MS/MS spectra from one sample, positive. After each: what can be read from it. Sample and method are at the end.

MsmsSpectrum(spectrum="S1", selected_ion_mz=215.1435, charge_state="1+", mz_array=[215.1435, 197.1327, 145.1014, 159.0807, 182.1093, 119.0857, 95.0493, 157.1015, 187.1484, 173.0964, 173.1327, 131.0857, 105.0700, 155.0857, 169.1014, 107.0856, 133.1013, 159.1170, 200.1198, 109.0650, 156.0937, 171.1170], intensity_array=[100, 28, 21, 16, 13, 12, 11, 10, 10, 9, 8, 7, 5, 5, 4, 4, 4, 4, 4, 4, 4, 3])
Ion formula C15H19O+; adduct and structure open. Class: Prenol lipids. It comes off at 498 s.
Peak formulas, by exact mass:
- 95.0493 C6H7O+
- 105.0700 C8H9+
- 107.0856 C8H11+
- 109.0650 C7H9O+
- 119.0857 C9H11+ (C6H8O lost)
- 131.0857 C10H11+ (C5H8O lost)
- 133.1013 C10H13+ (C5H6O lost)
- 145.1014 C11H13+ (C4H6O lost)
- 155.0857 C12H11+ (C3H8O lost)
- 156.0937 C12H12+•
- 157.1015 C12H13+ (C3H6O lost)
- 159.0807 C11H11O+ (C4H8 lost)
- 159.1170 C12H15+ (C3H4O lost)
- 169.1014 C13H13+ (C2H6O lost)
- 171.1170 C13H15+ (C2H4O lost)
- 173.0964 C12H13O+ (C3H6 lost)
- 173.1327 C13H17+ (C2H2O lost)
- 182.1093 C14H14+•
- 187.1484 C14H19+ (CO lost)
- 197.1327 C15H17+ (H2O lost)
- 200.1198 C14H16O+•
- 215.1435 C15H19O+ precursor

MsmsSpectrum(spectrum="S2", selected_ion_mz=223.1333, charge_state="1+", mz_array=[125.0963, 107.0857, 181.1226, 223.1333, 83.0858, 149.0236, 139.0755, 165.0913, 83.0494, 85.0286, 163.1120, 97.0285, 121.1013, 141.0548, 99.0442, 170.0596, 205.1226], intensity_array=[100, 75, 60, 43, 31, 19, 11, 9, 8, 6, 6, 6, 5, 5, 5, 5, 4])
Ion formula C13H19O3+; adduct and structure open. It comes off at 475 s.
Peak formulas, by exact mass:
- 83.0494 C5H7O+
- 83.0858 C6H11+
- 85.0286 C4H5O2+
- 97.0285 C5H5O2+
- 99.0442 C5H7O2+
- 107.0857 C8H11+
- 121.1013 C9H13+
- 125.0963 C8H13O+ (C5H6O2 lost)
- 139.0755 C8H11O2+ (C5H8O lost)
- 141.0548 C7H9O3+ (C6H10 lost)
- 163.1120 C11H15O+ (C2H4O2 lost)
- 165.0913 C10H13O2+ (C3H6O lost)
- 181.1226 C11H17O2+ (C2H2O lost)
- 205.1226 C13H17O2+ (H2O lost)
- 223.1333 C13H19O3+ precursor

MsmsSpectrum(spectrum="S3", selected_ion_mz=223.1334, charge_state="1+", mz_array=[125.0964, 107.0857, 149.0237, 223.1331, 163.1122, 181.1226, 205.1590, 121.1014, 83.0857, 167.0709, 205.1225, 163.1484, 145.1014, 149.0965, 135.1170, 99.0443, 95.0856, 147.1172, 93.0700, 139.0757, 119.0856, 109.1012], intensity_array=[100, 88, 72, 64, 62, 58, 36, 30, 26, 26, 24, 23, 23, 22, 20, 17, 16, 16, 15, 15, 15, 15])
Ion formula C13H19O3+; adduct and structure open. It comes off at 481 s.
Peak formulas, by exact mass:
- 83.0857 C6H11+
- 93.0700 C7H9+
- 95.0856 C7H11+
- 99.0443 C5H7O2+
- 107.0857 C8H11+
- 109.1012 C8H13+
- 119.0856 C9H11+
- 121.1014 C9H13+
- 125.0964 C8H13O+ (C5H6O2 lost)
- 135.1170 C10H15+ (C3H4O3 lost)
- 139.0757 C8H11O2+ (C5H8O lost)
- 145.1014 C11H13+ (C2H6O3 lost)
- 147.1172 C11H15+ (C2H4O3 lost)
- 149.0965 C10H13O+ (C3H6O2 lost)
- 163.1122 C11H15O+ (C2H4O2 lost)
- 167.0709 C9H11O3+ (C4H8 lost)
- 181.1226 C11H17O2+ (C2H2O lost)
- 205.1225 C13H17O2+ (H2O lost)
- 223.1331 C13H19O3+ precursor

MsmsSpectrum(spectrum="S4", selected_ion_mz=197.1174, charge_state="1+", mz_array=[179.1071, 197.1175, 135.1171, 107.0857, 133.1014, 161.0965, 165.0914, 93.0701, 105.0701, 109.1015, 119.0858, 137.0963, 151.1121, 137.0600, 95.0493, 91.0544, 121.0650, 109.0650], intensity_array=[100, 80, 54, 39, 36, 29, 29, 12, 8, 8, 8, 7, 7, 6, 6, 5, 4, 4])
Neutral formula C11H16O3 ([M+H]+); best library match Loliolide, SMILES C12=CC(=O)OC1(C)CC(O)CC2(C)C. Belongs to Organoheterocyclic compounds / Benzofurans. It comes off at 480 s.
Peak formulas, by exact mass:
- 91.0544 C7H7+
- 93.0701 C7H9+
- 95.0493 C6H7O+
- 105.0701 C8H9+ (C3H8O3 lost)
- 107.0857 C8H11+ (C3H6O3 lost)
- 109.0650 C7H9O+ (C4H8O2 lost)
- 109.1015 C8H13+ (C3H4O3 lost)
- 119.0858 C9H11+ (C2H6O3 lost)
- 121.0650 C8H9O+ (C3H8O2 lost)
- 133.1014 C10H13+ (CH2O2 + H2O lost)
- 135.1171 C10H15+ (CH2O3 lost)
- 137.0600 C8H9O2+ (C3H8O lost)
- 137.0963 C9H13O+ (C2H4O2 lost)
- 151.1121 C10H15O+ (CH2O2 lost)
- 161.0965 C11H13O+ (2 H2O lost)
- 179.1071 C11H15O2+ (H2O lost)
- 197.1175 C11H17O3+ precursor

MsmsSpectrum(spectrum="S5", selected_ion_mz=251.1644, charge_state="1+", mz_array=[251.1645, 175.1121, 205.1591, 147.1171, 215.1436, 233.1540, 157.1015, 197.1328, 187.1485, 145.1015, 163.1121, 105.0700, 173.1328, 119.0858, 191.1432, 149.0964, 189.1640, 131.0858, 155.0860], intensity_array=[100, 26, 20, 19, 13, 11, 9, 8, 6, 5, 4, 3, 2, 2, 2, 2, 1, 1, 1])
C15H23O3+; most likely C15H22O3 as [M+H]+. No structure assigned. It comes off at 499 s.
Peak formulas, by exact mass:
- 105.0700 C8H9+
- 119.0858 C9H11+
- 131.0858 C10H11+
- 145.1015 C11H13+
- 147.1171 C11H15+
- 149.0964 C10H13O+
- 155.0860 C12H11+ (C3H12O3 lost)
- 157.1015 C12H13+ (C3H10O3 lost)
- 163.1121 C11H15O+ (C4H8O2 lost)
- 173.1328 C13H17+ (C2H6O3 lost)
- 175.1121 C12H15O+ (C3H8O2 lost)
- 187.1485 C14H19+ (CH2O2 + H2O lost)
- 189.1640 C14H21+ (CH2O3 lost)
- 191.1432 C13H19O+ (C2H4O2 lost)
- 197.1328 C15H17+ (3 H2O lost)
- 205.1591 C14H21O+ (CH2O2 lost)
- 215.1436 C15H19O+ (2 H2O lost)
- 233.1540 C15H21O2+ (H2O lost)
- 251.1645 C15H23O3+ precursor

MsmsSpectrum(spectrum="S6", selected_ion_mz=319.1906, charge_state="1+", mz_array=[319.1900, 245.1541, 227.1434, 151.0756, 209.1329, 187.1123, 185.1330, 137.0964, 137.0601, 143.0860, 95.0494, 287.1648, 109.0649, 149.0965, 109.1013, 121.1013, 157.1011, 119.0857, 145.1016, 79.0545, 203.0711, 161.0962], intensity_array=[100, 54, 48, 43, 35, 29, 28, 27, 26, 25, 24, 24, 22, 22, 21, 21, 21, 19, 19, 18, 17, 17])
Ion formula C19H27O4+; adduct and structure open. It comes off at 500 s.
Peak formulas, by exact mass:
- 79.0545 C6H7+
- 95.0494 C6H7O+
- 109.0649 C7H9O+
- 109.1013 C8H13+
- 119.0857 C9H11+
- 121.1013 C9H13+
- 137.0601 C8H9O2+
- 137.0964 C9H13O+
- 143.0860 C11H11+
- 145.1016 C11H13+
- 149.0965 C10H13O+
- 151.0756 C9H11O2+
- 157.1011 C12H13+
- 161.0962 C11H13O+
- 185.1330 C14H17+
- 187.1123 C13H15O+
- 203.0711 C12H11O3+
- 209.1329 C16H17+
- 227.1434 C16H19O+ (C3H8O3 lost)
- 245.1541 C16H21O2+ (C3H6O2 lost)
- 287.1648 C18H23O3+ (CH4O lost)
- 319.1900 C19H27O4+ precursor

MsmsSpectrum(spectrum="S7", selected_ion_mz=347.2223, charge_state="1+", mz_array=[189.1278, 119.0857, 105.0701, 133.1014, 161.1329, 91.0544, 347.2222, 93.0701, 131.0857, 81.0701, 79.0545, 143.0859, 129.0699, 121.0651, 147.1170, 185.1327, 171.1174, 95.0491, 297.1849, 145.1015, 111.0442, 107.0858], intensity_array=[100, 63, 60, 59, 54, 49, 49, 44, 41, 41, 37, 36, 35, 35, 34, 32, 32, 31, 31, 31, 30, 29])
C21H31O4+; most likely C21H30O4 as [M+H]+. No structure assigned. It comes off at 479 s.
Peak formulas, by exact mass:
- 79.0545 C6H7+
- 81.0701 C6H9+
- 91.0544 C7H7+
- 93.0701 C7H9+
- 95.0491 C6H7O+
- 105.0701 C8H9+
- 107.0858 C8H11+
- 111.0442 C6H7O2+
- 119.0857 C9H11+
- 121.0651 C8H9O+
- 129.0699 C10H9+
- 131.0857 C10H11+
- 133.1014 C10H13+
- 143.0859 C11H11+
- 145.1015 C11H13+
- 147.1170 C11H15+
- 161.1329 C12H17+
- 171.1174 C13H15+
- 185.1327 C14H17+
- 189.1278 C13H17O+
- 297.1849 C20H25O2+ (CH6O2 lost)
- 347.2222 C21H31O4+ precursor

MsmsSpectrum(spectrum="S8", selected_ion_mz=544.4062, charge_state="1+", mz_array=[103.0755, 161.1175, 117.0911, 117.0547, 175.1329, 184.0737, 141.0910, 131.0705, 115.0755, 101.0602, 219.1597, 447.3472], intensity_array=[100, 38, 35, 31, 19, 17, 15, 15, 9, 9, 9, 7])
C26H58NO10+; most likely C26H54O10 as [M+NH4]+. No structure assigned. It comes off at 474 s.
Peak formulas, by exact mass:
- 101.0602 C5H9O2+
- 103.0755 C5H11O2+
- 115.0755 C6H11O2+
- 117.0547 C5H9O3+
- 117.0911 C6H13O2+
- 131.0705 C6H11O3+
- 141.0910 C8H13O2+
- 161.1175 C8H17O3+
- 175.1329 C9H19O3+
- 184.0737 C9H12O4+•
- 219.1597 C11H23O4+

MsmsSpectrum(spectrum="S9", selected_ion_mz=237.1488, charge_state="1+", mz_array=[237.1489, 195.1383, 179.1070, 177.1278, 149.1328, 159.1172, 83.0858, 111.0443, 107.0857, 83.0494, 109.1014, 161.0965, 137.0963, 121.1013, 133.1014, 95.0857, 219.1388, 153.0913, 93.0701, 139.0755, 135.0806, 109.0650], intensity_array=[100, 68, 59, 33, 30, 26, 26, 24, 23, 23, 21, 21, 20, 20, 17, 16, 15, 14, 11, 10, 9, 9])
C14H21O3+; most likely C14H20O3 as [M+H]+. No structure assigned. It comes off at 496 s.
Peak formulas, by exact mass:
- 83.0494 C5H7O+
- 83.0858 C6H11+
- 93.0701 C7H9+
- 95.0857 C7H11+
- 107.0857 C8H11+
- 109.0650 C7H9O+
- 109.1014 C8H13+
- 111.0443 C6H7O2+
- 121.1013 C9H13+
- 133.1014 C10H13+
- 135.0806 C9H11O+
- 137.0963 C9H13O+
- 139.0755 C8H11O2+ (C6H10O lost)
- 149.1328 C11H17+ (C3H4O3 lost)
- 153.0913 C9H13O2+ (C5H8O lost)
- 159.1172 C12H15+ (C2H6O3 lost)
- 161.0965 C11H13O+ (C3H8O2 lost)
- 177.1278 C12H17O+ (C2H4O2 lost)
- 179.1070 C11H15O2+ (C3H6O lost)
- 195.1383 C12H19O2+ (C2H2O lost)
- 219.1388 C14H19O2+ (H2O lost)
- 237.1489 C14H21O3+ precursor

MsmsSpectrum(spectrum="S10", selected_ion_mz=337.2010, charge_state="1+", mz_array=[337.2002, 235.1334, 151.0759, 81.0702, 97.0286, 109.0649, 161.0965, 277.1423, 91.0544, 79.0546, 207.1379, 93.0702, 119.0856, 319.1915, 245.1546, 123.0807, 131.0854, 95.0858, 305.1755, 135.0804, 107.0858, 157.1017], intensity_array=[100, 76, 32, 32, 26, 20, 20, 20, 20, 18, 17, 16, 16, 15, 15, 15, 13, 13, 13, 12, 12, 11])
Ion formula C19H29O5+; adduct and structure open. It comes off at 490 s.
Peak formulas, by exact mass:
- 79.0546 C6H7+
- 81.0702 C6H9+
- 91.0544 C7H7+
- 93.0702 C7H9+
- 95.0858 C7H11+
- 97.0286 C5H5O2+
- 107.0858 C8H11+
- 109.0649 C7H9O+
- 119.0856 C9H11+
- 123.0807 C8H11O+
- 131.0854 C10H11+
- 135.0804 C9H11O+
- 151.0759 C9H11O2+
- 157.1017 C12H13+
- 161.0965 C11H13O+
- 207.1379 C13H19O2+
- 235.1334 C14H19O3+
- 245.1546 C16H21O2+ (C3H8O3 lost)
- 305.1755 C18H25O4+ (CH4O lost)
- 319.1915 C19H27O4+ (H2O lost)
- 337.2002 C19H29O5+ precursor

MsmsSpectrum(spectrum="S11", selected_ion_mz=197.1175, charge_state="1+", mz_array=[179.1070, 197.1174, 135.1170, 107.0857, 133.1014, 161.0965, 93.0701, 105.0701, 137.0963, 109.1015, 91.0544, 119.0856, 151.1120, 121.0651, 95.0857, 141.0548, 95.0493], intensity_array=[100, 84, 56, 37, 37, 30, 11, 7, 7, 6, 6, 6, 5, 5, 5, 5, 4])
Putatively Loliolide (C11H16O3, [M+H]+): CC1(C)CC(O)CC2(C)OC(=O)C=C12 Stereochemistry is not determined. Class: Organoheterocyclic compounds / Benzofurans. It comes off at 492 s.
Peak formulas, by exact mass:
- 91.0544 C7H7+
- 93.0701 C7H9+
- 95.0493 C6H7O+
- 95.0857 C7H11+
- 105.0701 C8H9+ (C3H8O3 lost)
- 107.0857 C8H11+ (C3H6O3 lost)
- 109.1015 C8H13+ (C3H4O3 lost)
- 119.0856 C9H11+ (C2H6O3 lost)
- 121.0651 C8H9O+ (C3H8O2 lost)
- 133.1014 C10H13+ (CH2O2 + H2O lost)
- 135.1170 C10H15+ (CH2O3 lost)
- 137.0963 C9H13O+ (C2H4O2 lost)
- 151.1120 C10H15O+ (CH2O2 lost)
- 161.0965 C11H13O+ (2 H2O lost)
- 179.1070 C11H15O2+ (H2O lost)
- 197.1174 C11H17O3+ precursor

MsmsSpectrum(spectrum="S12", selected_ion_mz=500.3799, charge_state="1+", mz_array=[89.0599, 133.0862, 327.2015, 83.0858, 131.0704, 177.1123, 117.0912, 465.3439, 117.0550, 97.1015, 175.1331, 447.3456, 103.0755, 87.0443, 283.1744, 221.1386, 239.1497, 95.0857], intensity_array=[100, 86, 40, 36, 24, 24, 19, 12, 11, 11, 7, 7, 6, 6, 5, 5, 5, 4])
C24H54NO9+; most likely C24H50O9 as [M+NH4]+. No structure assigned. Class: Organooxygen compounds. It comes off at 473 s.
Candidates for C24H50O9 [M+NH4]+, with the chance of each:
- CCCCCCCCC(O)COCCOCCOCCOCCOCCOCCOCCO 15%
- OCCCCCCCCCCOCCOCCOCCOCCOCCOCCOCCO (in silico) 6%
- not listed 79%
Peak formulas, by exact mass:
- 83.0858 C6H11+
- 87.0443 C4H7O2+
- 89.0599 C4H9O2+
- 95.0857 C7H11+
- 97.1015 C7H13+
- 103.0755 C5H11O2+
- 117.0550 C5H9O3+
- 117.0912 C6H13O2+
- 131.0704 C6H11O3+
- 133.0862 C6H13O3+
- 175.1331 C9H19O3+
- 177.1123 C8H17O4+
- 221.1386 C10H21O5+
- 239.1497 C10H23O6+
- 327.2015 C14H31O8+
- 465.3439 C24H49O8+ (H2O + NH3 lost)

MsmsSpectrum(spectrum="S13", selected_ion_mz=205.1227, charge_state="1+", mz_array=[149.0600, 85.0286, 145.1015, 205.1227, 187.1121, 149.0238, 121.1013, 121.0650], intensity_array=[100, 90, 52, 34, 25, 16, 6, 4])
Ion formula C13H17O2+; adduct and structure open. It comes off at 476 s.
Peak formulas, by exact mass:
- 85.0286 C4H5O2+
- 121.0650 C8H9O+ (C5H8O lost)
- 121.1013 C9H13+ (C4H4O2 lost)
- 145.1015 C11H13+ (C2H4O2 lost)
- 149.0600 C9H9O2+ (C4H8 lost)
- 187.1121 C13H15O+ (H2O lost)
- 205.1227 C13H17O2+ precursor

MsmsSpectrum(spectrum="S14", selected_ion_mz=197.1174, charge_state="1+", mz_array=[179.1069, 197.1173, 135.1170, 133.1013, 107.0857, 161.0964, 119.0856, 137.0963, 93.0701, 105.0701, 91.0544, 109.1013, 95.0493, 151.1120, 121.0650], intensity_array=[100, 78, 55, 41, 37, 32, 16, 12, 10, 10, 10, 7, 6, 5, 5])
Loliolide, C11H16O3, [M+H]+, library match (level 2). SMILES CC1(C)CC(O)CC2(C)OC(=O)C=C12. Compound class: Organoheterocyclic compounds / Benzofurans. It comes off at 473 s.
Peak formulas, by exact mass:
- 91.0544 C7H7+
- 93.0701 C7H9+
- 95.0493 C6H7O+
- 105.0701 C8H9+ (C3H8O3 lost)
- 107.0857 C8H11+ (C3H6O3 lost)
- 109.1013 C8H13+ (C3H4O3 lost)
- 119.0856 C9H11+ (C2H6O3 lost)
- 121.0650 C8H9O+ (C3H8O2 lost)
- 133.1013 C10H13+ (CH2O2 + H2O lost)
- 135.1170 C10H15+ (CH2O3 lost)
- 137.0963 C9H13O+ (C2H4O2 lost)
- 151.1120 C10H15O+ (CH2O2 lost)
- 161.0964 C11H13O+ (2 H2O lost)
- 179.1069 C11H15O2+ (H2O lost)
- 197.1173 C11H17O3+ precursor

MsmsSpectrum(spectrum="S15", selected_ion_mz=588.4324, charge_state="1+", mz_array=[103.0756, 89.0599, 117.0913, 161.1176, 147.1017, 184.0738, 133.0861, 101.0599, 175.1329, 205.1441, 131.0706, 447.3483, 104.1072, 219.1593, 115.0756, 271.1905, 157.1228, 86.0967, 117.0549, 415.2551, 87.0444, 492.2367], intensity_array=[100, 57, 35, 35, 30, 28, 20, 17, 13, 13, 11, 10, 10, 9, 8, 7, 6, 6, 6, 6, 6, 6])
C28H62NO11+; most likely C28H58O11 as [M+NH4]+. No structure assigned. It comes off at 471 s.
Candidates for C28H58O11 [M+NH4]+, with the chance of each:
- OCCCCCCCCCCOCCOCCOCCOCCOCCOCCOCCOCCOCCO (in silico) 9%
- CCCCCCCCOCCOCCOCCOCCOCCOCCOCCOCCOCCOCCO 7%
- CCCCCCCOCCOCCOCCOCCOCCOCCOCCOCCOCCOCCOC 4%
- not listed 80%
Peak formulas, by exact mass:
- 87.0444 C4H7O2+
- 89.0599 C4H9O2+
- 101.0599 C5H9O2+
- 103.0756 C5H11O2+
- 115.0756 C6H11O2+
- 117.0549 C5H9O3+
- 117.0913 C6H13O2+
- 131.0706 C6H11O3+
- 133.0861 C6H13O3+
- 147.1017 C7H15O3+
- 157.1228 C9H17O2+
- 161.1176 C8H17O3+
- 175.1329 C9H19O3+
- 184.0738 C9H12O4+•
- 205.1441 C10H21O4+
- 219.1593 C11H23O4+
- 271.1905 C15H27O4+
- 415.2551 C18H39O10+

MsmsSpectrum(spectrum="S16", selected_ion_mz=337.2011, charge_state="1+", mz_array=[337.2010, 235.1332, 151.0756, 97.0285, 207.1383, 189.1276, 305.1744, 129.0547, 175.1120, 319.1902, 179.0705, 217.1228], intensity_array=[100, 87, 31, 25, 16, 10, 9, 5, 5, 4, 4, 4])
C19H29O5+; most likely C19H28O5 as [M+H]+. No structure assigned. It comes off at 473 s.
Peak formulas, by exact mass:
- 97.0285 C5H5O2+
- 129.0547 C6H9O3+
- 151.0756 C9H11O2+
- 175.1120 C12H15O+
- 179.0705 C10H11O3+
- 189.1276 C13H17O+
- 207.1383 C13H19O2+
- 217.1228 C14H17O2+
- 235.1332 C14H19O3+
- 305.1744 C18H25O4+ (CH4O lost)
- 319.1902 C19H27O4+ (H2O lost)
- 337.2010 C19H29O5+ precursor

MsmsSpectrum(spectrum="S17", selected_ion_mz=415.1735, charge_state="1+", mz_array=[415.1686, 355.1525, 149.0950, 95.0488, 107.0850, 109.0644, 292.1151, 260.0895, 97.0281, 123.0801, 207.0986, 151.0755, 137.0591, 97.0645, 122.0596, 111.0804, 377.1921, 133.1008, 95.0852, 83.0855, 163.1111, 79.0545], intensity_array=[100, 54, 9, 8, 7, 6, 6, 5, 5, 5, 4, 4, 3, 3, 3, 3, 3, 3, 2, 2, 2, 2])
No annotation. It comes off at 500 s.

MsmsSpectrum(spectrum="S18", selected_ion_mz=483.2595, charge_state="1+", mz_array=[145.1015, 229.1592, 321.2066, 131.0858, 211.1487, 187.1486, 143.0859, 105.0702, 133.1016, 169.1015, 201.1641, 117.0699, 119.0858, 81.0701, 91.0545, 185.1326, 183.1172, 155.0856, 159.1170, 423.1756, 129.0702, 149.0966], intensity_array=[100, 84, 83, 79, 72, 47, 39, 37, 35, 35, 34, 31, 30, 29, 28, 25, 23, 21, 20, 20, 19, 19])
Ion formula C25H39O9+; adduct and structure open. It comes off at 503 s.
Peak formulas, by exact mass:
- 81.0701 C6H9+
- 91.0545 C7H7+
- 105.0702 C8H9+
- 117.0699 C9H9+
- 119.0858 C9H11+
- 129.0702 C10H9+
- 131.0858 C10H11+
- 133.1016 C10H13+
- 143.0859 C11H11+
- 145.1015 C11H13+
- 149.0966 C10H13O+
- 155.0856 C12H11+
- 159.1170 C12H15+
- 169.1015 C13H13+
- 183.1172 C14H15+
- 185.1326 C14H17+
- 187.1486 C14H19+
- 201.1641 C15H21+
- 211.1487 C16H19+
- 229.1592 C16H21O+
- 321.2066 C19H29O4+

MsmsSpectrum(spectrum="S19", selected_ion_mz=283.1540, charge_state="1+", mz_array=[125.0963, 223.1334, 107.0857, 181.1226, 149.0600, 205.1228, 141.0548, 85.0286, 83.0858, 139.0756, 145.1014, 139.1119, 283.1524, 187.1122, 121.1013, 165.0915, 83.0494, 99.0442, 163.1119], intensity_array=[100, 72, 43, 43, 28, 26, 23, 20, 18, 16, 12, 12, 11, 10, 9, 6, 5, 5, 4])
Ion formula C15H23O5+; adduct and structure open. It comes off at 481 s.
Peak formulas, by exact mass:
- 83.0494 C5H7O+
- 83.0858 C6H11+
- 85.0286 C4H5O2+
- 99.0442 C5H7O2+
- 107.0857 C8H11+
- 121.1013 C9H13+
- 125.0963 C8H13O+
- 139.0756 C8H11O2+
- 139.1119 C9H15O+
- 141.0548 C7H9O3+
- 145.1014 C11H13+
- 149.0600 C9H9O2+
- 163.1119 C11H15O+
- 165.0915 C10H13O2+
- 181.1226 C11H17O2+
- 187.1122 C13H15O+ (C2H8O4 lost)
- 205.1228 C13H17O2+ (C2H6O3 lost)
- 223.1334 C13H19O3+ (C2H4O2 lost)
- 283.1524 C15H23O5+ precursor

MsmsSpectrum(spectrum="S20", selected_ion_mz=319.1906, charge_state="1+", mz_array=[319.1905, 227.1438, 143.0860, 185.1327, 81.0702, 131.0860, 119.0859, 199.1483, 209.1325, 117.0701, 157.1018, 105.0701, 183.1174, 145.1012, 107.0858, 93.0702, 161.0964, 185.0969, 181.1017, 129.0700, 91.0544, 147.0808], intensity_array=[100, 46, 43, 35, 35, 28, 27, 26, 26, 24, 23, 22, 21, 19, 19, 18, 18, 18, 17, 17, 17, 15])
Ion formula C19H27O4+; adduct and structure open. It comes off at 491 s.
Peak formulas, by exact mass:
- 81.0702 C6H9+
- 91.0544 C7H7+
- 93.0702 C7H9+
- 105.0701 C8H9+
- 107.0858 C8H11+
- 117.0701 C9H9+
- 119.0859 C9H11+
- 129.0700 C10H9+
- 131.0860 C10H11+
- 143.0860 C11H11+
- 145.1012 C11H13+
- 147.0808 C10H11O+
- 157.1018 C12H13+
- 161.0964 C11H13O+
- 183.1174 C14H15+
- 185.0969 C13H13O+
- 185.1327 C14H17+
- 199.1483 C15H19+
- 209.1325 C16H17+
- 227.1438 C16H19O+ (C3H8O3 lost)
- 319.1905 C19H27O4+ precursor

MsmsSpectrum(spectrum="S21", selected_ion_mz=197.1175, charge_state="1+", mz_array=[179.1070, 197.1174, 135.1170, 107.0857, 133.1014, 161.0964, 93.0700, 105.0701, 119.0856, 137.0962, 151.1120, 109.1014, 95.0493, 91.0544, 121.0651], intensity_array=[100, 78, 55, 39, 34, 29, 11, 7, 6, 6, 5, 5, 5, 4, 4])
Putatively Loliolide (C11H16O3, [M+H]+): C1(C)(C)CC(O)CC2(C)OC(=O)C=C12. Belongs to Organoheterocyclic compounds / Benzofurans. It comes off at 486 s.
Peak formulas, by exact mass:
- 91.0544 C7H7+
- 93.0700 C7H9+
- 95.0493 C6H7O+
- 105.0701 C8H9+ (C3H8O3 lost)
- 107.0857 C8H11+ (C3H6O3 lost)
- 109.1014 C8H13+ (C3H4O3 lost)
- 119.0856 C9H11+ (C2H6O3 lost)
- 121.0651 C8H9O+ (C3H8O2 lost)
- 133.1014 C10H13+ (CH2O2 + H2O lost)
- 135.1170 C10H15+ (CH2O3 lost)
- 137.0962 C9H13O+ (C2H4O2 lost)
- 151.1120 C10H15O+ (CH2O2 lost)
- 161.0964 C11H13O+ (2 H2O lost)
- 179.1070 C11H15O2+ (H2O lost)
- 197.1174 C11H17O3+ precursor

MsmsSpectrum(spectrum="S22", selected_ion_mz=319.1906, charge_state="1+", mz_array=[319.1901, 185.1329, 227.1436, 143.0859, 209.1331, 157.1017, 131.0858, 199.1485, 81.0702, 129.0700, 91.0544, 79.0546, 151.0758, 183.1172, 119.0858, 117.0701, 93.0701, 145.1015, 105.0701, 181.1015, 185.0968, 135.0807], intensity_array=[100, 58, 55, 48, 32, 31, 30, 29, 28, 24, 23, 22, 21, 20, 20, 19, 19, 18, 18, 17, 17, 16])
Ion formula C19H27O4+; adduct and structure open. It comes off at 480 s.
Peak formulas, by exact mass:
- 79.0546 C6H7+
- 81.0702 C6H9+
- 91.0544 C7H7+
- 93.0701 C7H9+
- 105.0701 C8H9+
- 117.0701 C9H9+
- 119.0858 C9H11+
- 129.0700 C10H9+
- 131.0858 C10H11+
- 135.0807 C9H11O+
- 143.0859 C11H11+
- 145.1015 C11H13+
- 151.0758 C9H11O2+
- 157.1017 C12H13+
- 183.1172 C14H15+
- 185.0968 C13H13O+
- 185.1329 C14H17+
- 199.1485 C15H19+
- 209.1331 C16H17+
- 227.1436 C16H19O+ (C3H8O3 lost)
- 319.1901 C19H27O4+ precursor

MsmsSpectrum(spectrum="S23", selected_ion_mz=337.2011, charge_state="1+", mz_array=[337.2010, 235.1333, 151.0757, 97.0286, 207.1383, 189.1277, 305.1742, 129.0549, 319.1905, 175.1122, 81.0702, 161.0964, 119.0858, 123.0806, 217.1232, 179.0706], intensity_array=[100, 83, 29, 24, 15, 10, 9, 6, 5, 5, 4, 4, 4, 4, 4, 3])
Ion formula C19H29O5+; adduct and structure open. It comes off at 479 s.
Peak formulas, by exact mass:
- 81.0702 C6H9+
- 97.0286 C5H5O2+
- 119.0858 C9H11+
- 123.0806 C8H11O+
- 129.0549 C6H9O3+
- 151.0757 C9H11O2+
- 161.0964 C11H13O+
- 175.1122 C12H15O+
- 179.0706 C10H11O3+
- 189.1277 C13H17O+
- 207.1383 C13H19O2+
- 217.1232 C14H17O2+
- 235.1333 C14H19O3+
- 305.1742 C18H25O4+ (CH4O lost)
- 319.1905 C19H27O4+ (H2O lost)
- 337.2010 C19H29O5+ precursor

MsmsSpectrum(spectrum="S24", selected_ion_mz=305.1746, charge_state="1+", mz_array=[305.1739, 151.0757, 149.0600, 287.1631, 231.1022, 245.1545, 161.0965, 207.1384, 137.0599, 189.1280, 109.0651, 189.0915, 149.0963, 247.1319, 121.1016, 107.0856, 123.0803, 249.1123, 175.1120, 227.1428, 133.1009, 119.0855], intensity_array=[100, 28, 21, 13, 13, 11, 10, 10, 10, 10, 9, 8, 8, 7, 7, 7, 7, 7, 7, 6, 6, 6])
Ion formula C18H25O4+; adduct and structure open. It comes off at 482 s.
Peak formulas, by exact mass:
- 107.0856 C8H11+
- 109.0651 C7H9O+
- 119.0855 C9H11+
- 121.1016 C9H13+
- 123.0803 C8H11O+
- 133.1009 C10H13+
- 137.0599 C8H9O2+
- 149.0600 C9H9O2+
- 149.0963 C10H13O+
- 151.0757 C9H11O2+
- 161.0965 C11H13O+
- 175.1120 C12H15O+
- 189.0915 C12H13O2+
- 189.1280 C13H17O+
- 207.1384 C13H19O2+ (C5H6O2 lost)
- 227.1428 C16H19O+ (C2H6O3 lost)
- 231.1022 C14H15O3+ (C4H10O lost)
- 245.1545 C16H21O2+ (C2H4O2 lost)
- 249.1123 C14H17O4+ (C4H8 lost)
- 305.1739 C18H25O4+ precursor

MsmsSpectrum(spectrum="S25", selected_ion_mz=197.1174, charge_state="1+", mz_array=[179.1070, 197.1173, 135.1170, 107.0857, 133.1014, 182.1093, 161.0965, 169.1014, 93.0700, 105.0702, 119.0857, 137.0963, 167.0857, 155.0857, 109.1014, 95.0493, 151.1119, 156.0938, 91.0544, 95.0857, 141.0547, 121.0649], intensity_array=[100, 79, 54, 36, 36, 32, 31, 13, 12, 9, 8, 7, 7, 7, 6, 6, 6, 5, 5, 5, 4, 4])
[M+H]+ of Loliolide (C11H16O3); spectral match. CC1(C)CC(O)CC2(C)OC(=O)C=C12. Compound class: Organoheterocyclic compounds / Benzofurans. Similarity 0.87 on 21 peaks. It comes off at 498 s.
Peak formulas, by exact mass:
- 91.0544 C7H7+
- 93.0700 C7H9+
- 95.0493 C6H7O+
- 95.0857 C7H11+
- 105.0702 C8H9+ (C3H8O3 lost)
- 107.0857 C8H11+ (C3H6O3 lost)
- 109.1014 C8H13+ (C3H4O3 lost)
- 119.0857 C9H11+ (C2H6O3 lost)
- 121.0649 C8H9O+ (C3H8O2 lost)
- 133.1014 C10H13+ (CH2O2 + H2O lost)
- 135.1170 C10H15+ (CH2O3 lost)
- 137.0963 C9H13O+ (C2H4O2 lost)
- 151.1119 C10H15O+ (CH2O2 lost)
- 161.0965 C11H13O+ (2 H2O lost)
- 179.1070 C11H15O2+ (H2O lost)
- 197.1173 C11H17O3+ precursor

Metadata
Organism or sample type: Pseudo-nitzschia delicatissima
Instrument: Q-Exactive
Material: culture dissolved organic matter
Extract: unfiltered
Study: Pseudonitzschia Metabolomes
Tags: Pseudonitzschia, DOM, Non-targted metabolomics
